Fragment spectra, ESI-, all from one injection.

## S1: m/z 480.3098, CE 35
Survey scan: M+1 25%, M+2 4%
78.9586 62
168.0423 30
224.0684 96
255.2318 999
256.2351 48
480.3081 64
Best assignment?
Composition C23H47NO7P-; not identified further. Retention time: 13.3 min.
Peak assignments: m/z 480.3081 precursor | m/z 255.2318 C16H31O2- | m/z 224.0684 C7H15NO5P- | m/z 78.9586 O3P-

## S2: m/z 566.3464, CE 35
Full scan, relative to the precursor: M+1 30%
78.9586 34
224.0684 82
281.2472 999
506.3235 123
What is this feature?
lysophosphatidylcholine; LPC 18:1; C26H52NO7P; [M+HCOO]-. Retention time: 13.2 min.
Peak assignments: m/z 506.3235 C25H49NO7P- (C2H4O2 lost) | m/z 281.2472 C18H33O2- | m/z 224.0684 C7H15NO5P-

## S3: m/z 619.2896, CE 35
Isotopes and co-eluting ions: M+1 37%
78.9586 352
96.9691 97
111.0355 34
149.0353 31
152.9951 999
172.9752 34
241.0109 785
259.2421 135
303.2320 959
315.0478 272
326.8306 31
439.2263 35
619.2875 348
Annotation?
Fragments are those of a lysophosphatidylinositol. Mass fits LPI 20:4, C29H49O12P, as [M-H]-. Retention time: 13.4 min.
Peak assignments: m/z 619.2875 precursor | m/z 315.0478 C9H16O10P- | m/z 303.2320 C20H31O2- | m/z 259.2421 C19H31- | m/z 241.0109 C6H10O8P- | m/z 152.9951 C3H6O5P- | m/z 96.9691 H2O4P- | m/z 78.9586 O3P-

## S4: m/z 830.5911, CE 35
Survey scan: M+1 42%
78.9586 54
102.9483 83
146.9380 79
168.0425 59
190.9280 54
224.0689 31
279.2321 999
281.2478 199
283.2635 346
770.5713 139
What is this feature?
C45H85NO10P-; most likely C44H84NO8P as [M+HCOO]-. No structure assigned. Class: Glycerophospholipids. Retention time: 13.3 min.
Peak assignments: m/z 283.2635 C18H35O2- | m/z 281.2478 C18H33O2- | m/z 279.2321 C18H31O2- | m/z 168.0425 C4H11NO4P- | m/z 78.9586 O3P-

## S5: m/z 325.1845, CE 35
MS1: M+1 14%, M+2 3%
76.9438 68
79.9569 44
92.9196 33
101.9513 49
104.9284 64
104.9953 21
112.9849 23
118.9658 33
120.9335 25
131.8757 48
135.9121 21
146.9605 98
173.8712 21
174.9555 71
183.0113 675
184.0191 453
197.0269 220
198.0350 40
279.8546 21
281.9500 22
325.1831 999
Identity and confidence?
C18H29O3S-; most likely C18H30O3S as [M-H]-. No structure assigned. Class: Benzene and substituted derivatives. Retention time: 13.3 min.
Peak assignments: m/z 325.1831 precursor | m/z 197.0269 C9H9O3S- | m/z 184.0191 C8H8O3S-• | m/z 183.0113 C8H7O3S-
Structure candidates for C18H30O3S [M-H]-, most likely first: 4-dodecan-2-ylbenzenesulfonic acid, CCCCCCCCCCC(C)c1ccc(S(=O)(=O)O)cc1 (0.30) | 4-dodecan-3-ylbenzenesulfonic acid, CCCCCCCCCC(CC)c1ccc(S(=O)(=O)O)cc1 (0.10) | Dodecylbenzenesulfonic acid, CCCCCCCCCCCCc1ccc(S(=O)(=O)O)cc1 (0.03) | something else (0.57)

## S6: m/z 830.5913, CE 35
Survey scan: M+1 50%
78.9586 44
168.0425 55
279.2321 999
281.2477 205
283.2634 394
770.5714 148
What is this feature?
C45H85NO10P-; most likely C44H84NO8P as [M+HCOO]-. No structure assigned. Retention time: 13.3 min.
Peak assignments: m/z 283.2634 C18H35O2- | m/z 281.2477 C18H33O2- | m/z 279.2321 C18H31O2- | m/z 168.0425 C4H11NO4P- | m/z 78.9586 O3P-

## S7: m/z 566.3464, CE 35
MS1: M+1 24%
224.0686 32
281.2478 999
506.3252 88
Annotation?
lysophosphatidylcholine; LPC 18:1; C26H52NO7P; [M+HCOO]-. Retention time: 13.2 min.
Peak assignments: m/z 281.2478 C18H33O2-

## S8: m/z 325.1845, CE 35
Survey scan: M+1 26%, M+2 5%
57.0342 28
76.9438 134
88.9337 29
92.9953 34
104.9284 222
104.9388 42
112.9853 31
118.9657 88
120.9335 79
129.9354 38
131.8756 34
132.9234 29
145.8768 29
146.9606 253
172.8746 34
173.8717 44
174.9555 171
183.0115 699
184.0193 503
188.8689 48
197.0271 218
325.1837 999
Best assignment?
C18H29O3S-; most likely C18H30O3S as [M-H]-. No structure assigned. Retention time: 13.2 min.
Peak assignments: m/z 325.1837 precursor | m/z 197.0271 C9H9O3S- | m/z 184.0193 C8H8O3S-• | m/z 183.0115 C8H7O3S-
Structure candidates for C18H30O3S [M-H]-, most likely first: 4-dodecan-2-ylbenzenesulfonic acid, CCCCCCCCCCC(C)c1ccc(S(=O)(=O)O)cc1 (0.15) | 4-dodecan-3-ylbenzenesulfonic acid, CCCCCCCCCC(CC)c1ccc(S(=O)(=O)O)cc1 (0.08) | something else (0.77)

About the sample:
Species: Homo sapiens
Acquired on: Thermo Orbitrap Fusion Lumos Tribrid
Study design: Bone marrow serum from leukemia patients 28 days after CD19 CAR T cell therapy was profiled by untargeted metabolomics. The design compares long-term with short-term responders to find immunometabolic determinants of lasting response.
Material: bone marrow serum
Method: reversed-phase negative
Clinical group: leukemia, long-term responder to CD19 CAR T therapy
Treatment: CD19 CAR T cell therapy
Time: day 28 after CAR T infusion
Project: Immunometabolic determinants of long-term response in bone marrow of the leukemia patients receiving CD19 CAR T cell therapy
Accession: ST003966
